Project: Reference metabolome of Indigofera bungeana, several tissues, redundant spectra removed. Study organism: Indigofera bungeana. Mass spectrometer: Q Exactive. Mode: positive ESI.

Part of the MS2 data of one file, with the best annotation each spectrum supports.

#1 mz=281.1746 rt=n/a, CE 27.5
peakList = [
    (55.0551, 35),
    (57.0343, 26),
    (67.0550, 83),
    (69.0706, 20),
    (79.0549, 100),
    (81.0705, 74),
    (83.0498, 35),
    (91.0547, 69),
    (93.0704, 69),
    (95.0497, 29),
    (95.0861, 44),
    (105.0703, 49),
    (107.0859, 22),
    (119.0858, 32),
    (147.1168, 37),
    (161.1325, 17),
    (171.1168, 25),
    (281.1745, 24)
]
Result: Ion formula C16H25O4+; adduct and structure open. (p = 1.00)

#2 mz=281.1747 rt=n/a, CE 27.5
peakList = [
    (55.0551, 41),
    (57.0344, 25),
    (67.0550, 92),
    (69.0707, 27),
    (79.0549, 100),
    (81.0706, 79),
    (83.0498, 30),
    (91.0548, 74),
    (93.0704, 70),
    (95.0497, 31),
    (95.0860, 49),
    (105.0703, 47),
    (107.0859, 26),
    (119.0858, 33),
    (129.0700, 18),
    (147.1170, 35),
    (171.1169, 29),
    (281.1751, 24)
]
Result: Ion formula C16H25O4+; adduct and structure open. (p = 1.00)

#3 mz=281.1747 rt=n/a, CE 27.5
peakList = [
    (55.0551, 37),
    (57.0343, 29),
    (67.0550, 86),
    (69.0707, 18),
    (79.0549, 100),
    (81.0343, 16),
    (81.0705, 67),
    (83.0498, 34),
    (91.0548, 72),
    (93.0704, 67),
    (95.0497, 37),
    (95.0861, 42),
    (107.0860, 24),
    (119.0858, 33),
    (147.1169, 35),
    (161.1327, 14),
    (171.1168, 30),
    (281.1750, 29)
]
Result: Ion formula C16H25O4+; adduct and structure open. (p = 1.00)

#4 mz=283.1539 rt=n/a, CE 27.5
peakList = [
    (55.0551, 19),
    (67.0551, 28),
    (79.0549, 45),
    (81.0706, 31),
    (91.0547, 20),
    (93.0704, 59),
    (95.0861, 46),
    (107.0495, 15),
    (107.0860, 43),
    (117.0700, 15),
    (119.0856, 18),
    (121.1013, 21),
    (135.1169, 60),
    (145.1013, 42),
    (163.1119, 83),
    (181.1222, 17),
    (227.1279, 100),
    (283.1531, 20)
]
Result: Fragments: 227.1279 C12H19O4+, 163.1119 C11H15O+. C15H23O5+; most likely C15H22O5 as [M+H]+. No structure assigned. (p = 0.81)

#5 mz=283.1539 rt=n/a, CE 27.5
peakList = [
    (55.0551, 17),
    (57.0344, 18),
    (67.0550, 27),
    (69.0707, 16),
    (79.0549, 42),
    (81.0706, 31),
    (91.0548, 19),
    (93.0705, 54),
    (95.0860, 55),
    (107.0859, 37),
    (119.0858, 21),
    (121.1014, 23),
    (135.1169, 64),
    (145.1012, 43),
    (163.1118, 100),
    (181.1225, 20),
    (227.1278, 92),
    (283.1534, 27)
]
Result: Peaks explained: 227.1278 C12H19O4+, 163.1118 C11H15O+, 145.1012 C11H13+, 135.1169 C10H15+, 95.0860 C7H11+, 93.0705 C7H9+. C15H23O5+; most likely C15H22O5 as [M+H]+. No structure assigned. (p = 0.81)

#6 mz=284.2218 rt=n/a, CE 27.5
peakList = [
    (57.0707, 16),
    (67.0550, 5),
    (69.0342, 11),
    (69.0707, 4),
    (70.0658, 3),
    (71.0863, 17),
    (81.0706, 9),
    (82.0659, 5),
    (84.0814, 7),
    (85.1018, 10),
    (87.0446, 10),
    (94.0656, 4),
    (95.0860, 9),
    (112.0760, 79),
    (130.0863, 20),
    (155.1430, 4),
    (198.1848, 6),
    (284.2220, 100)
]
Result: Ion formula C16H30NO3+; adduct and structure open. (p = 1.00)

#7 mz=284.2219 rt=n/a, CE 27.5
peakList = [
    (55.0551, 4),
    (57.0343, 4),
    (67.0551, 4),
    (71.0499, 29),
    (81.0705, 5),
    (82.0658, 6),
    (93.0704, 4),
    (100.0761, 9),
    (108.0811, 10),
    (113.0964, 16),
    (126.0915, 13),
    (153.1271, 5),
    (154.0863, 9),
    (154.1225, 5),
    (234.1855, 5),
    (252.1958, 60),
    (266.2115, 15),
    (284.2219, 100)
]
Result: Peaks explained: 252.1958 C15H26NO2+, 71.0499 C4H7O+. Ion formula C16H30NO3+; adduct and structure open. (p = 0.99)

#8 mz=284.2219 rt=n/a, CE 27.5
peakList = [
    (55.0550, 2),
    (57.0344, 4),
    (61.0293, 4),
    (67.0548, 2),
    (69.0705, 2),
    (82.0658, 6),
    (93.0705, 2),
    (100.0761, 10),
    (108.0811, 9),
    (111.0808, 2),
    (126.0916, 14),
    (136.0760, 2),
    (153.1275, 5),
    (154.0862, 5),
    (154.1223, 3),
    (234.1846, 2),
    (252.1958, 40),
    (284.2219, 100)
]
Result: Ion formula C16H30NO3+; adduct and structure open. (p = 0.99)

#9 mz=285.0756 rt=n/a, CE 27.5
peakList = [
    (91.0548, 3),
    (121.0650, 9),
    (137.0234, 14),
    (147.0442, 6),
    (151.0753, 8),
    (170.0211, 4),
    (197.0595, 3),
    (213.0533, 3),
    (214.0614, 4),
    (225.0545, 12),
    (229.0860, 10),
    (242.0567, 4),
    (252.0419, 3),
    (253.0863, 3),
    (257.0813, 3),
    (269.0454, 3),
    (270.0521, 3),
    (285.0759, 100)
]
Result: C16H13O5+; most likely C16H12O5 as [M+H]+. No structure assigned. (p = 1.00)

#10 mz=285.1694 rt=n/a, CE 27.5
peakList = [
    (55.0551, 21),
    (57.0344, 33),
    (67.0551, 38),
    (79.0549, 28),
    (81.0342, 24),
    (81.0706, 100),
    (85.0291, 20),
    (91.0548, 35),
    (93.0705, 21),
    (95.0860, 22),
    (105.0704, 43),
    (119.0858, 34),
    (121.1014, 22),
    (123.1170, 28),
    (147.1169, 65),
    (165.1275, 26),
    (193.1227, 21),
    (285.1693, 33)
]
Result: Ion formula C15H25O5+; adduct and structure open. (p = 0.99)

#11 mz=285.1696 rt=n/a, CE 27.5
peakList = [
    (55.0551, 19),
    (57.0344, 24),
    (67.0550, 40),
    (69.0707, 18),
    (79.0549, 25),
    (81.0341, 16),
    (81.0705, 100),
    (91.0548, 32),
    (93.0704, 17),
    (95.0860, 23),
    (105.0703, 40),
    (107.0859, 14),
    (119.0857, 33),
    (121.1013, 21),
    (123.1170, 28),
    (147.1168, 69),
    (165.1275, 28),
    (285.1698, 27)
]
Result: Fragments: 147.1168 C11H15+, 105.0703 C8H9+, 81.0705 C6H9+, 67.0550 C5H7+. Ion formula C15H25O5+; adduct and structure open. (p = 0.99)

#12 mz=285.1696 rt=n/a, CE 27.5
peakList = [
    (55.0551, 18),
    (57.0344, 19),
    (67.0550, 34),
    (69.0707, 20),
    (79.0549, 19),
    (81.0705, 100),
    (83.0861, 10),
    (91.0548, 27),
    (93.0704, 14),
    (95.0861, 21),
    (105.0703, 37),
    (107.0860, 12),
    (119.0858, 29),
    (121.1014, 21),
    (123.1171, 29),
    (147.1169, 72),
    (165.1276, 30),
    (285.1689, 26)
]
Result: Fragments: 165.1276 C11H17O+, 147.1169 C11H15+, 119.0858 C9H11+, 105.0703 C8H9+, 81.0705 C6H9+, 67.0550 C5H7+. Ion formula C15H25O5+; adduct and structure open. (p = 0.99)

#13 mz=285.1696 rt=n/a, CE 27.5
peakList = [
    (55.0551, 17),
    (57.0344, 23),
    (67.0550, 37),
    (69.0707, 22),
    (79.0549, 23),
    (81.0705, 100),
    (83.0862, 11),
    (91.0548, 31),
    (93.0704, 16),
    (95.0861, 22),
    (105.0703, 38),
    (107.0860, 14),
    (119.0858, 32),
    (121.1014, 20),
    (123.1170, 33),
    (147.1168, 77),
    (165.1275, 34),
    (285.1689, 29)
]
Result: Peaks explained: 147.1168 C11H15+, 105.0703 C8H9+, 81.0705 C6H9+. Ion formula C15H25O5+; adduct and structure open. (p = 0.99)

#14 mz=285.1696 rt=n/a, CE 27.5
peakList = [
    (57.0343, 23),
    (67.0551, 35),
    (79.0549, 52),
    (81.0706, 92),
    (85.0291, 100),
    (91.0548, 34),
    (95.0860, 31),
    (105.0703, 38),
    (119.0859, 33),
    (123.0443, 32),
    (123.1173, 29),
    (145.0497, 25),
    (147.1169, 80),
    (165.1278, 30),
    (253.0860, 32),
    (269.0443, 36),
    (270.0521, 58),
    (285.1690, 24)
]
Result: Fragments: 147.1169 C11H15+, 85.0291 C4H5O2+, 81.0706 C6H9+, 79.0549 C6H7+. Ion formula C15H25O5+; adduct and structure open. (p = 0.99)

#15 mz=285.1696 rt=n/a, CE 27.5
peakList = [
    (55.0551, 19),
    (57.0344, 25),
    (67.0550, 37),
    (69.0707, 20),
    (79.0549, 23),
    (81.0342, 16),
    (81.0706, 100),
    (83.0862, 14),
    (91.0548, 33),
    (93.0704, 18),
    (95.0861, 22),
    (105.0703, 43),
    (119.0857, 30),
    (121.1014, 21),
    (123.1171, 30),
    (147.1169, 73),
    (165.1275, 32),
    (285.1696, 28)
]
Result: Ion formula C15H25O5+; adduct and structure open. (p = 0.99)

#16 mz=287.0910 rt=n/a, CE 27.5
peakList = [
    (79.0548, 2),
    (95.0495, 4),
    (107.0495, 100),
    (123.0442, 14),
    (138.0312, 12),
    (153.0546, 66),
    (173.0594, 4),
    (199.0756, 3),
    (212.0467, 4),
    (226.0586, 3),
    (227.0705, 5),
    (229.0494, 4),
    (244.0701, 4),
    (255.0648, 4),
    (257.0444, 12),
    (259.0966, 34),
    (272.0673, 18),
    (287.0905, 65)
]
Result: Ion formula C16H15O5+; adduct and structure open. (p = 0.96)

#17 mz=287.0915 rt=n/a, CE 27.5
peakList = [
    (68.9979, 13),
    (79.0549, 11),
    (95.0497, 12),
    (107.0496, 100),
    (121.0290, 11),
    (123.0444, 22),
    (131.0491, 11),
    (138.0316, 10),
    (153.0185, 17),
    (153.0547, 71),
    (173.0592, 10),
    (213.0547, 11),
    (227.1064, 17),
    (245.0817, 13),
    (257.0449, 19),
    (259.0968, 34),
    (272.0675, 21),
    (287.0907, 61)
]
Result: Ion formula C16H15O5+; adduct and structure open. (p = 0.96)

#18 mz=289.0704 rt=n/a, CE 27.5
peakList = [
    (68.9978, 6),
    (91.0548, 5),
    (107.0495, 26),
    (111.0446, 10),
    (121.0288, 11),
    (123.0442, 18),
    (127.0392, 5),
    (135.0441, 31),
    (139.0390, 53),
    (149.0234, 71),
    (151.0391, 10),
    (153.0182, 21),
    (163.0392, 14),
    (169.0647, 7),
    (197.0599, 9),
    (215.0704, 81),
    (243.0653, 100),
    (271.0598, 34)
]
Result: C15H13O6+; most likely C15H12O6 as [M+H]+. No structure assigned. (p = 0.96)

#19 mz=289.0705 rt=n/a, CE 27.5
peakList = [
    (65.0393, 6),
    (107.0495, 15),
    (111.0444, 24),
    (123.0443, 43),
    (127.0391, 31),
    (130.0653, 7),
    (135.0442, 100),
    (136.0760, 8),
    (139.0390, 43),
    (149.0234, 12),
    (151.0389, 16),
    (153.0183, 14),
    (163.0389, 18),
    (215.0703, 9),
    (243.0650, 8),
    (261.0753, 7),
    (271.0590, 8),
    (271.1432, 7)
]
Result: C15H13O6+; most likely C15H12O6 as [M+H]+. No structure assigned. (p = 0.93).
Ranked candidates for C15H12O6 [M+H]+: 12% 2-(3,4-dihydroxyphenyl)-2H-chromene-3,5,7-triol, OC1=Cc2c(O)cc(O)cc2OC1c1ccc(O)c(O)c1 | 6% Oc1ccc2c(c1)OC1c3c(O)cc(O)cc3OC2C1O | 5% 2-(2,6-dihydroxyphenyl)-5,7-dihydroxy-4H-chromen-3-one, O=C1Cc2c(O)cc(O)cc2OC1c1c(O)cccc1O | 77% something else

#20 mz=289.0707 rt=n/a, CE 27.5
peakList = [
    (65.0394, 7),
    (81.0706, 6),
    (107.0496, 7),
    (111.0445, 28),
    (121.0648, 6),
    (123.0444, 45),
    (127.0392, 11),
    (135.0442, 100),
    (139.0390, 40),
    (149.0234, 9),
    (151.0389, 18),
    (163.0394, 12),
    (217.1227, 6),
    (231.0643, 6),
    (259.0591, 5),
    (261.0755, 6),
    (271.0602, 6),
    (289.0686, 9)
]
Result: C15H13O6+; most likely C15H12O6 as [M+H]+. No structure assigned. (p = 0.96).
Ranked candidates for C15H12O6 [M+H]+: 11% 2-(3,4-dihydroxyphenyl)-2H-chromene-3,5,7-triol, OC1=Cc2c(O)cc(O)cc2OC1c1ccc(O)c(O)c1 | 3% O=C1Oc2cc(O)cc(O)c2CC1c1ccc(O)cc1O | 3% 2-(2,6-dihydroxyphenyl)-5,7-dihydroxy-4H-chromen-3-one, O=C1Cc2c(O)cc(O)cc2OC1c1c(O)cccc1O | 83% something else

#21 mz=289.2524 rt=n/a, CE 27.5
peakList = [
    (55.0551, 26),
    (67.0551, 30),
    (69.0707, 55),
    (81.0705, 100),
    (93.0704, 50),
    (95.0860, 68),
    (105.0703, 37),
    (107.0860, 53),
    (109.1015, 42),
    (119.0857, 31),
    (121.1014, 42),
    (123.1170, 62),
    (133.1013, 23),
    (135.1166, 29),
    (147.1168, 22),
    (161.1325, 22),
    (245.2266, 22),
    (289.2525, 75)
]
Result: Peaks explained: 123.1170 C9H15+, 95.0860 C7H11+, 81.0705 C6H9+. Ion formula C20H33O+; adduct and structure open. (p = 1.00)

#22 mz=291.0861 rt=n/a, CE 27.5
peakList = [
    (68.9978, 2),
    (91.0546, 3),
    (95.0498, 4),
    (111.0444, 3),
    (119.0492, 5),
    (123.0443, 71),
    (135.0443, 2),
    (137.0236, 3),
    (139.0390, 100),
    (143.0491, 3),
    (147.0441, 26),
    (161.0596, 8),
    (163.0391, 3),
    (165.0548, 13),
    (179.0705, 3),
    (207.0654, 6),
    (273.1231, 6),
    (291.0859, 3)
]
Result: [M+H]+ of epicatechin (C15H14O6); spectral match. Oc1cc(O)c2c(c1)OC(c1ccc(O)c(O)c1)C(O)C2 The isomer 3`,4,4`,5,7-Pentahydroxyflavan (Oc1cc(O)c2c(c1)OC(c1ccc(O)c(O)c1)CC2O) fits about as well.

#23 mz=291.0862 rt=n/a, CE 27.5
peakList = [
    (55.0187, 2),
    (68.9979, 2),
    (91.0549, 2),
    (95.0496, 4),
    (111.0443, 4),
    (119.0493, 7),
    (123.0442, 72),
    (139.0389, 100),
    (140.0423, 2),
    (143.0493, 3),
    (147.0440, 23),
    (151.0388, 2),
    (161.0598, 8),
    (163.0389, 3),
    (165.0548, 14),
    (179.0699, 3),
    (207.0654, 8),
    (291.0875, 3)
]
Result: Putatively epicatechin (C15H14O6, [M+H]+): Oc1cc(O)c2c(c1)OC(c1ccc(O)c(O)c1)C(O)C2 Ambiguous: 3`,4,4`,5,7-Pentahydroxyflavan (Oc1cc(O)c2c(c1)OC(c1ccc(O)c(O)c1)CC2O) fits too.

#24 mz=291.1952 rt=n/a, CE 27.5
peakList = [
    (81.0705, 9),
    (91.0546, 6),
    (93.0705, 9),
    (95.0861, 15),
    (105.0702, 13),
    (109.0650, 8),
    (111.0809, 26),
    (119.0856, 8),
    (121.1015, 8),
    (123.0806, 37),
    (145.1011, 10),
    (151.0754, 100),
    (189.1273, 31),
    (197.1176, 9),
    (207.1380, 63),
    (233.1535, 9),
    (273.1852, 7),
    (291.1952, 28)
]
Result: Ion formula C18H27O3+; adduct and structure open. (p = 0.99)

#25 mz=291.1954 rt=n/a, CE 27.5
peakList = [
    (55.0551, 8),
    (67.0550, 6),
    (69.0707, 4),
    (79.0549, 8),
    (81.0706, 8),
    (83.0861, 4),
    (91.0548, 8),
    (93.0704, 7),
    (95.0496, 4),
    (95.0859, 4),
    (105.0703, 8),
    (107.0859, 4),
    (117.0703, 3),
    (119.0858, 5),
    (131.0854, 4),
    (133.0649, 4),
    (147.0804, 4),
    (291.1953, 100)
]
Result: Ion formula C18H27O3+; adduct and structure open. (p = 1.00)

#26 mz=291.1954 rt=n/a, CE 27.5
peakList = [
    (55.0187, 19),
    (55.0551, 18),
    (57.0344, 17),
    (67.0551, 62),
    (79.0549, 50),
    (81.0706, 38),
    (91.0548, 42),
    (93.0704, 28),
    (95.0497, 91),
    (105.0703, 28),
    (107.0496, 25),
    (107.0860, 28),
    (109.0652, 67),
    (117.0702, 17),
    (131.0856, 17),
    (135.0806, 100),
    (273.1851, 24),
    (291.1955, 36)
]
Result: Ion formula C18H27O3+; adduct and structure open. (p = 1.00)

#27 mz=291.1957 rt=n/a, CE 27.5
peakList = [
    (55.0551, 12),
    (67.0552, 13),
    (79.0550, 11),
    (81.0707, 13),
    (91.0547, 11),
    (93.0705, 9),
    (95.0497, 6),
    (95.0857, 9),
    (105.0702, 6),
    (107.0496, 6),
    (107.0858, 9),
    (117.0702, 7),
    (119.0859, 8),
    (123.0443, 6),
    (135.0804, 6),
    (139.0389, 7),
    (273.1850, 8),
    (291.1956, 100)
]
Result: Ion formula C18H27O3+; adduct and structure open. (p = 1.00)

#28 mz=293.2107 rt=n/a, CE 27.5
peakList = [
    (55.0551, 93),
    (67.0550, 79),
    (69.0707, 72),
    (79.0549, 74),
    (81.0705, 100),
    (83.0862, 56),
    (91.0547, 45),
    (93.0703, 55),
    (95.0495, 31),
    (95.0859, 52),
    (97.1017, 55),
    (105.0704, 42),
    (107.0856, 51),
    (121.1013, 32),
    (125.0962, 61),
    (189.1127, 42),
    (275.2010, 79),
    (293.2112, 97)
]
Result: Ion formula C18H29O3+; adduct and structure open. Class: Fatty Acyls. (p = 1.00)

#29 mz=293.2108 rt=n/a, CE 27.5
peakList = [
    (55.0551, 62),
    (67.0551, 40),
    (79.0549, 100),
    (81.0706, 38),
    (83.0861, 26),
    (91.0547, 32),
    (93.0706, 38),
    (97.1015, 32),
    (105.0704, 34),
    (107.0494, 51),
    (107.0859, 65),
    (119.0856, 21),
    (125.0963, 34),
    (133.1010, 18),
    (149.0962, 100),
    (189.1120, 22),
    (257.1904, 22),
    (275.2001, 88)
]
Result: Main product ions: 275.2001 C18H27O2+, 149.0962 C10H13O+, 107.0859 C8H11+, 79.0549 C6H7+. Ion formula C18H29O3+; adduct and structure open. (p = 1.00)
